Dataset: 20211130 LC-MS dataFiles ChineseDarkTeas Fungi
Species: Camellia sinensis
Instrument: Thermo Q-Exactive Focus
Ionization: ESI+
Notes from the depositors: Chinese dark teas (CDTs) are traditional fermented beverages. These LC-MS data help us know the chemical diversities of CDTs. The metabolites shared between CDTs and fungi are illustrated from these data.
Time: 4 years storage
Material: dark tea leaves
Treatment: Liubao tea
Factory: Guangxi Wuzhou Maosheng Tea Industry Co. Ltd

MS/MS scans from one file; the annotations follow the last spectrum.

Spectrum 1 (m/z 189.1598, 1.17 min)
strong (>30%): 189.1604 [C9H21N2O2+ precursor] 130.0864 [C6H12NO2+ (loss of C3H9N)] 84.0809 [C5H10N+] 60.0812 [C3H10N+]
weak (<5%): 162.7982 116.9181 76.9638 67.0547 [C5H7+]
Spectrum 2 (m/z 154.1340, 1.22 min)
strong (>30%): 154.1341 [C8H16N3+ precursor] 95.0606 [C5H7N2+ (loss of C3H9N)]
medium (5-30%): 130.9818 68.0498 [C4H6N+ (loss of C4H10N2)] 60.0812 [C3H10N+ (loss of C5H6N2)]
weak (<5%): 126.0775 97.0832 84.9326
Spectrum 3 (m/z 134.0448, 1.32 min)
strong (>30%): 88.0395 [C3H6NO2+ (loss of CH2O2)] 74.0238 [C2H4NO2+ (loss of C2H4O2)]
medium (5-30%): 116.0343 [C4H6NO3+ (loss of H2O)] 98.0602 71.0493 70.0654
weak (<5%): 134.0450 [C4H8NO4+ precursor] 116.0710 99.0443 88.0760 70.0291 [C3H4NO+ (loss of CH2O2 + H2O)] 56.0499 55.0183
Spectrum 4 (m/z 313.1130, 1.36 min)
strong (>30%): 259.0815 [C11H15O7+ (loss of 3 H2O)] 181.0708 [C6H13O6+] 133.0498 [C5H9O4+] 109.0286 [C6H5O2+] 97.0285 [C5H5O2+] 81.0337 [C5H5O+] 69.0338 [C4H5O+]
medium (5-30%): 277.0924 [C11H17O8+ (loss of 2 H2O)] 208.9263 163.0603 [C6H11O5+] 145.0497 [C6H9O4+] 127.0391 [C6H7O3+] 115.0390 [C5H7O3+] 96.8935 85.0286 [C4H5O2+] 73.0286 [C3H5O2+] 70.1018 65.0589 57.0338 [C3H5O+] 55.0183 [C3H3O+]
Spectrum 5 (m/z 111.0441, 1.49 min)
strong (>30%): 111.0442 [C6H7O2+ precursor] 83.0493 [C5H7O+ (loss of CO)] 55.0547 [C4H7+ (loss of C2O2)]
medium (5-30%): 93.0337 [C6H5O+ (loss of H2O)] 69.0338 [C4H5O+ (loss of C2H2O)] 67.0545 [C5H7+ (loss of CO2)] 65.0389 [C5H5+ (loss of CH2O2)] 55.0183 [C3H3O+ (loss of C3H4O)]
weak (<5%): 88.0234 79.0180 70.0128 68.9974 67.0179 56.9653 56.0498 53.0391
Spectrum 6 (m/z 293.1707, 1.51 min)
strong (>30%): 293.1710 [C12H25N2O6+ precursor] 257.1497 [C12H21N2O4+ (loss of 2 H2O)] 114.0917 [C6H12NO+]
medium (5-30%): 275.1595 209.1283 [C11H17N2O2+ (loss of CH8O4)] 72.0447 [C3H6NO+]
weak (<5%): 123.1121
Spectrum 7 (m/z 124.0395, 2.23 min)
strong (>30%): 124.0396 [C6H6NO2+ precursor]
medium (5-30%): 96.0447 [C5H6NO+ (loss of CO)] 80.0497 [C5H6N+ (loss of CO2)]
weak (<5%): 122.0193 97.0079 80.9931 78.9972 78.0341 [C5H4N+ (loss of CH2O2)] 60.9869
Spectrum 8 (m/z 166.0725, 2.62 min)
strong (>30%): 166.0727 [C6H8N5O+ precursor]
medium (5-30%): 149.0460 [C6H5N4O+ (loss of NH3)] 124.0506 [C5H6N3O+ (loss of CH2N2)]
weak (<5%): 82.0532

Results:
1 (189.1598): Ion formula C9H21N2O2+; adduct and structure open. Likely class: Carboxylic acids and derivatives.
2 (154.1340): Ion formula C8H16N3+; adduct and structure open. May be an in-source fragment. Estimated probability 1.00.
3 (134.0448): Ion formula C4H8NO4+; adduct and structure open. Likely class: Carboxylic acids and derivatives. Estimated probability 1.00.
4 (313.1130): C11H21O10+; most likely C11H20O10 as [M+H]+. No structure assigned. Likely class: Organooxygen compounds.
Chance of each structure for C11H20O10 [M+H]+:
21% 2-O-(beta-Arabinopyranosyl)-myoinositol, OC1COC(OC2C(O)C(O)C(O)C(O)C2O)C(O)C1O
7% Vicianose, OC1COC(OCC2OC(O)C(O)C(O)C2O)C(O)C1O
72% other
5 (111.0441): Ion formula C6H7O2+; adduct and structure open. May be an in-source fragment.
6 (293.1707): C12H25N2O6+; most likely C12H24N2O6 as [M+H]+. No structure assigned. Estimated probability 0.99.
7 (124.0395): Ion formula C6H6NO2+; adduct and structure open.
8 (166.0725): C6H8N5O+; most likely C6H7N5O as [M+H]+. No structure assigned.
Chance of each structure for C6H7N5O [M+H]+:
38% 7-MeG, Cn1cnc2nc(N)nc(O)c21
10% 9-Methylguanine, Cn1cnc2c(O)nc(N)nc21
5% 1-Methylguanine, Cn1c(N)nc2nc[nH]c2c1=O
47% other
